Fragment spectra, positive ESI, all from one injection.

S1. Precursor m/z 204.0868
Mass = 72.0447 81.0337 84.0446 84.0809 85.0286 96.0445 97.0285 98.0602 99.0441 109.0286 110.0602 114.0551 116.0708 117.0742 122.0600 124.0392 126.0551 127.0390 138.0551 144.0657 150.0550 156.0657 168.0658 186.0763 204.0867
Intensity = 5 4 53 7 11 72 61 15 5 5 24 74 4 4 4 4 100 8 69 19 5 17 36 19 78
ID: Fragments: 126.0551 C6H8NO2+, 114.0551 C5H8NO2+. Composition C8H14NO5+; not identified further. Eluted at 1.2 min.

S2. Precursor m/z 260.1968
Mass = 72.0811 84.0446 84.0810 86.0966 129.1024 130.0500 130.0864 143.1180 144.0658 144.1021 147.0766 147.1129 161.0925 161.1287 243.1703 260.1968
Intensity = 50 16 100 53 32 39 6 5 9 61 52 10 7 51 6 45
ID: Ion C12H26N3O3+, likely [M+H]+ of C12H25N3O3; structure open. Class: Carboxylic acids and derivatives. Eluted at 1.2 min.

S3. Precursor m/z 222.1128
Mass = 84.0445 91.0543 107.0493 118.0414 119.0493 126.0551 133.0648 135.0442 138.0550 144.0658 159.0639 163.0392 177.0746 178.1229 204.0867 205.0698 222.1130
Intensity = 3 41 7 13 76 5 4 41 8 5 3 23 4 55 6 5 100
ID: Fragment formulas: 178.1229 C11H16NO+, 119.0493 C8H7O+. Composition C12H16NO3+; not identified further. Eluted at 1.2 min.

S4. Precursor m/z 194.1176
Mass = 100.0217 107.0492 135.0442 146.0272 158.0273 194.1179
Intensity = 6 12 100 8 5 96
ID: Peaks explained: 135.0442 C8H7O2+, 107.0492 C7H7O+. Composition C11H16NO2+; not identified further. Eluted at 1.2 min.

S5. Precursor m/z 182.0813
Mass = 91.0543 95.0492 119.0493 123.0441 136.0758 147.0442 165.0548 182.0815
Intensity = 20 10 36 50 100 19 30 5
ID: Tyrosine, C9H11NO3, [M+H]+, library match (level 2). SMILES NC(Cc1ccc(O)cc1)C(=O)O. Eluted at 1.2 min.

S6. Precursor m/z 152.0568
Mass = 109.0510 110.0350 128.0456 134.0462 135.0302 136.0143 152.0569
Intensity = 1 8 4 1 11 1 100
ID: Peaks explained: 135.0302 C5H3N4O+, 110.0350 C4H4N3O+, 109.0510 C4H5N4+. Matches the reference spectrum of guanine. Formula C5H5N5O, ion [M+H]+, structure Nc1nc(O)c2[nH]cnc2n1. Eluted at 1.2 min.

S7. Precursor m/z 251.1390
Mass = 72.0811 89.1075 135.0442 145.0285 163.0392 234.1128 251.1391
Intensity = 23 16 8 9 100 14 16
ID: Level 2: Caffeoyl putrescin | C13H18N2O3 | [M+H]+ | NCCCCNC(=O)C=Cc1ccc(O)c(O)c1. Eluted at 1.2 min.

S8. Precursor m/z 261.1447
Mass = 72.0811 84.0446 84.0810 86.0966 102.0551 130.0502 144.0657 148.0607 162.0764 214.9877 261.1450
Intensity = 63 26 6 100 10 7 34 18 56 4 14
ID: Assigned ions: 162.0764 C6H12NO4+, 144.0657 C6H10NO3+, 86.0966 C5H12N+, 72.0811 C4H10N+. Ion C11H21N2O5+, likely [M+H]+ of C11H20N2O5; structure open. Eluted at 1.3 min.

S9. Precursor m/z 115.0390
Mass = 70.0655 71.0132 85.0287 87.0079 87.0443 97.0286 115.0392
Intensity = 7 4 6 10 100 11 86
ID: Composition C5H7O3+; not identified further. Eluted at 1.3 min.

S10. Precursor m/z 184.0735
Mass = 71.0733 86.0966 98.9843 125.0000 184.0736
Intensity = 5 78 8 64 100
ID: Phosphocholine, C5H15NO4P, [M]+, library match (level 2). SMILES C[N+](C)(C)CCOP(=O)(O)O. Eluted at 1.4 min.

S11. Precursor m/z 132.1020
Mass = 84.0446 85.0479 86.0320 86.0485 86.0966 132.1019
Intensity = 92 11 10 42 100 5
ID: Ion C6H14NO2+, likely [M+H]+ of C6H13NO2; structure open. Eluted at 1.4 min.
Candidates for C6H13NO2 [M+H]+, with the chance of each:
  0.07 Leucine, CC(C)CC(N)C(=O)O
  0.04 Isoleucine, CCC(C)C(N)C(=O)O
  0.89 not listed

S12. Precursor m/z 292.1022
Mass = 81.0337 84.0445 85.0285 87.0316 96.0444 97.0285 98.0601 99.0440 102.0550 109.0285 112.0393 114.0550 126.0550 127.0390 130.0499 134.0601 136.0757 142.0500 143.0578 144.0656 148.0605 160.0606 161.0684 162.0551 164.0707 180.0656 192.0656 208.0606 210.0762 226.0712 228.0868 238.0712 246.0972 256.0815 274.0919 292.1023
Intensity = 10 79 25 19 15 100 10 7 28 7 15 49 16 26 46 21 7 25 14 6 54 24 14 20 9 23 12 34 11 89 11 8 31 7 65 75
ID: Composition C11H18NO8+; not identified further. Class: Carboxylic acids and derivatives. Eluted at 1.4 min.

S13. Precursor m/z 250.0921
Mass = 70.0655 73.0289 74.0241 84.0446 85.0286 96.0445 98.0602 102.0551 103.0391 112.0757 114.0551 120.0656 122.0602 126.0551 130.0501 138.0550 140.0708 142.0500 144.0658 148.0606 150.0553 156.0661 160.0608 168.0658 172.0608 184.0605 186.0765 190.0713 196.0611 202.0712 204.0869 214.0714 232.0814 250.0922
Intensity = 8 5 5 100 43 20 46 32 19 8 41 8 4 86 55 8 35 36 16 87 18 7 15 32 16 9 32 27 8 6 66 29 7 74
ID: Ion C9H16NO7+, likely [M+H]+ of C9H15NO7; structure open. Eluted at 1.4 min.
Candidates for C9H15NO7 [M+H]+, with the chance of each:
  0.15 O=C(O)CCC(NCCC(O)C(=O)O)C(=O)O (in silico)
  0.03 CC(N=CC1(O)OCC(O)C(O)C1O)C(=O)O
  0.03 O=C(O)CCC(NCC(O)CC(=O)O)C(=O)O (in silico)
  0.79 not listed

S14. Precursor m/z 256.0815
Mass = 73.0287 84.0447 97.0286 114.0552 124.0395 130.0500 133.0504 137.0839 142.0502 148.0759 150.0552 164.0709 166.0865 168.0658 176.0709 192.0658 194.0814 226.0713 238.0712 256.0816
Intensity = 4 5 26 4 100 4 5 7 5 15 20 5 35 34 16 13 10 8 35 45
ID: Composition C11H14NO6+; not identified further. Eluted at 1.4 min.
Candidates, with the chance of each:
  0.28 ribosylnicotinic acid, O=C([O-])c1ccc[n+](C2OC(CO)C(O)C2O)c1 as [M+H]+
  0.07 O=C(O)c1ccc[n+](CC2OC(O)C(O)C2O)c1 as [M]+ (in silico)
  0.65 not listed

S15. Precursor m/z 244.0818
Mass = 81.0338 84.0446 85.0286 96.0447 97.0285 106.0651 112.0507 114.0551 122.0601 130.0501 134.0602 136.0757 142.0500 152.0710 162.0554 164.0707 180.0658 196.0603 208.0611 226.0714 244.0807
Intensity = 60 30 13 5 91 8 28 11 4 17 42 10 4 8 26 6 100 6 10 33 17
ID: Composition C10H14NO6+; not identified further. Eluted at 1.4 min.

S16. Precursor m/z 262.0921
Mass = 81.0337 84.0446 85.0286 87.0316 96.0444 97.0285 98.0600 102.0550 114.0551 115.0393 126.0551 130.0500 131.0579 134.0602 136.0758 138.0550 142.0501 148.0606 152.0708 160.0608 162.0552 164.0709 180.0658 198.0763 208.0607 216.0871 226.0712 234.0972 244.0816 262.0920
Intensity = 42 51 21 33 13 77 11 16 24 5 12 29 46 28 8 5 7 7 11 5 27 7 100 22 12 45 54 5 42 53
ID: Fragment formulas: 226.0712 C10H12NO5+, 180.0658 C9H10NO3+, 97.0285 C5H5O2+. Composition C10H16NO7+; not identified further. Eluted at 1.4 min.

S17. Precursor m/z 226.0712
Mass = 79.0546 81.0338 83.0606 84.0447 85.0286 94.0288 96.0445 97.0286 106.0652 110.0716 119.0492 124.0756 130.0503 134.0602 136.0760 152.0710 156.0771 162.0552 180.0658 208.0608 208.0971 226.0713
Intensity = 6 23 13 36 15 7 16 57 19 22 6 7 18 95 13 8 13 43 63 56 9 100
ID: Main product ions: 208.0608 C10H10NO4+, 180.0658 C9H10NO3+, 134.0602 C8H8NO+, 97.0286 C5H5O2+. Composition C10H12NO5+; not identified further. May be an in-source fragment of S12. Eluted at 1.5 min.

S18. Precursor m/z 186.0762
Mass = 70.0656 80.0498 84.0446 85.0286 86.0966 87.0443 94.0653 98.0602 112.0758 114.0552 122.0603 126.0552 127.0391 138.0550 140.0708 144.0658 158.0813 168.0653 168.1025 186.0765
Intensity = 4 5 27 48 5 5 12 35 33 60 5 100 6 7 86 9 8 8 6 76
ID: Composition C8H12NO4+; not identified further. Co-elutes with S13, which gives this ion as a fragment: possibly formed in the source. Eluted at 1.5 min.

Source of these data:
Source: Solanum lycopersicum
MS platform: Q Exactive
Preparation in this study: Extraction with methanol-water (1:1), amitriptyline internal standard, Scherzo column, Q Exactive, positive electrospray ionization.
This injection: method: Scherzo column, positive ESI, Q Exactive; extract: methanol-water (1:1); material: Placenta
Data set: Tomato Endophyte Positive Mode
MassIVE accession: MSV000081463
